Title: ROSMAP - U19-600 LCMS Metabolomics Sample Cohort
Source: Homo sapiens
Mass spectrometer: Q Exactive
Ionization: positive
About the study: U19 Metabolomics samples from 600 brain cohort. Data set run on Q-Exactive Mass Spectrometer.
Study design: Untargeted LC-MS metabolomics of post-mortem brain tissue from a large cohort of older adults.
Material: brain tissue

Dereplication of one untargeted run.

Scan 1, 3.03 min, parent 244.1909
74.097 = 3.5
81.070 = 6.4 (C6H9+)
86.097 = 6.4 (C5H12N+)
95.086 = 3.8
101.060 = 3.0
107.086 = 3.4
109.065 = 14.5 (C7H9O+)
121.102 = 3.4
123.081 = 6.5 (C8H11O+)
133.102 = 4.3 (C10H13+)
142.123 = 8.9 (C8H16NO+)
169.086 = 15.0
183.102 = 4.8
193.123 = 7.7
198.185 = 100.0 (C12H24NO+ loss of CH2O2)
199.189 = 15.9
209.154 = 6.2 (C13H21O2+ loss of H2O + NH3)
227.129 = 3.0
244.191 = 10.6 (precursor)
Identity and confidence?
Composition C13H26NO3+; not identified further.

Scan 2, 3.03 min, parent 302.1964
74.097 = 8.6
97.065 = 8.0 (C6H9O+)
99.045 = 22.5 (C5H7O2+)
107.086 = 10.5 (C8H11+)
121.101 = 8.2 (C9H13+)
123.081 = 14.9 (C8H11O+)
127.076 = 32.8 (C7H11O2+)
141.091 = 11.2 (C8H13O2+)
149.096 = 14.3 (C10H13O+)
151.112 = 9.7 (C10H15O+)
163.112 = 17.3 (C11H15O+)
167.107 = 29.3 (C10H15O2+)
181.122 = 14.6 (C11H17O2+)
189.127 = 13.1 (C13H17O+)
191.107 = 12.4 (C12H15O2+)
203.144 = 8.4 (C14H19O+ loss of CH9NO4)
207.138 = 9.0 (C13H19O2+ loss of C2H9NO3)
209.117 = 100.0 (C12H17O3+ loss of C3H11NO2)
210.121 = 16.1
213.128 = 6.7 (C15H17O+ loss of H11NO4)
231.138 = 23.1 (C15H19O2+ loss of H9NO3)
249.149 = 60.5 (C15H21O3+ loss of 2 H2O + NH3)
249.184 = 15.5
250.151 = 13.5
261.042 = 18.5
267.159 = 77.5 (C15H23O4+ loss of H2O + NH3)
267.195 = 17.6
268.163 = 17.0
Which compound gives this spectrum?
C15H28NO5+; most likely C15H24O5 as [M+NH4]+. No structure assigned.

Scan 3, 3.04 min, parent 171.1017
55.019 = 9.2 (C3H3O+)
55.055 = 100.0 (C4H7+)
56.058 = 4.7
59.050 = 4.0 (C3H7O+)
67.055 = 34.7 (C5H7+)
69.034 = 9.6 (C4H5O+)
69.071 = 15.3 (C5H9+)
72.081 = 3.9
79.055 = 17.6 (C6H7+ loss of C3H8O3)
81.071 = 19.4 (C6H9+ loss of C3H6O3)
83.050 = 5.5 (C5H7O+ loss of C4H8O2)
83.086 = 61.0 (C6H11+ loss of C3H4O3)
84.090 = 4.0
93.070 = 6.2 (C7H9+ loss of C2H6O3)
95.086 = 3.3
97.102 = 96.5 (C7H13+ loss of C2H2O3)
98.105 = 8.1
100.113 = 30.7
107.086 = 23.6 (C8H11+ loss of CH2O2 + H2O)
109.102 = 37.1 (C8H13+ loss of CH2O3)
111.081 = 4.8 (C7H11O+ loss of C2H4O2)
113.108 = 7.2
125.096 = 28.7 (C8H13O+ loss of CH2O2)
130.967 = 5.3
137.096 = 3.3
142.147 = 26.5
148.977 = 6.1
155.107 = 7.8
Best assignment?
C9H15O3+; most likely C9H14O3 as [M+H]+. No structure assigned.

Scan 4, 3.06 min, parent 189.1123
55.055 = 29.7 (C4H7+)
67.055 = 8.1 (C5H7+)
69.034 = 6.9 (C4H5O+)
69.071 = 6.3 (C5H9+)
79.055 = 4.8 (C6H7+)
81.071 = 8.1 (C6H9+)
83.086 = 30.5 (C6H11+)
93.070 = 3.1 (C7H9+ loss of C2H8O4)
97.102 = 100.0 (C7H13+ loss of C2H4O4)
98.105 = 8.5
105.963 = 5.9
107.086 = 21.7 (C8H11+ loss of CH6O4)
111.081 = 5.4 (C7H11O+ loss of C2H6O3)
121.967 = 3.7
125.096 = 97.7 (C8H13O+ loss of CH2O2 + H2O)
126.100 = 9.7
130.050 = 3.7
135.081 = 7.9 (C9H11O+ loss of 3 H2O)
143.107 = 5.4 (C8H15O2+ loss of CH2O2)
148.977 = 3.6
153.091 = 6.7 (C9H13O2+ loss of 2 H2O)
166.987 = 3.0
171.102 = 10.2 (C9H15O3+ loss of H2O)
189.112 = 25.3 (precursor)
What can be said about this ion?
[M+H]+ of Azelaic acid (C9H16O4); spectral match. O=C(O)CCCCCCCC(=O)O Stereochemistry is not determined. Belongs to Fatty Acyls.

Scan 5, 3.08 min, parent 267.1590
85.065 = 12.7 (C5H9O+)
97.065 = 17.7 (C6H9O+)
99.045 = 30.8 (C5H7O2+)
101.060 = 11.1 (C5H9O2+)
109.065 = 15.5 (C7H9O+)
111.081 = 21.4 (C7H11O+)
119.086 = 11.2 (C9H11+)
121.102 = 25.9 (C9H13+)
123.081 = 29.1 (C8H11O+)
125.060 = 19.4 (C7H9O2+)
125.096 = 18.3 (C8H13O+)
135.080 = 12.0 (C9H11O+)
141.091 = 17.6 (C8H13O2+)
145.101 = 19.0 (C11H13+)
149.096 = 21.3 (C10H13O+)
163.112 = 14.6 (C11H15O+)
167.107 = 17.5 (C10H15O2+)
173.097 = 11.2 (C12H13O+ loss of C3H10O3)
181.122 = 16.3 (C11H17O2+ loss of C4H6O2)
189.127 = 24.4 (C13H17O+ loss of C2H6O3)
191.107 = 25.5 (C12H15O2+ loss of C3H8O2)
207.138 = 18.7 (C13H19O2+ loss of C2H4O2)
209.117 = 100.0 (C12H17O3+ loss of C3H6O)
231.138 = 24.8
245.069 = 14.1
249.148 = 54.9 (C15H21O3+ loss of H2O)
250.152 = 12.3
267.158 = 33.3 (precursor)
Annotation?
Composition C15H23O4+; not identified further. Co-elutes with 2, which gives this ion as a fragment: possibly formed in the source.
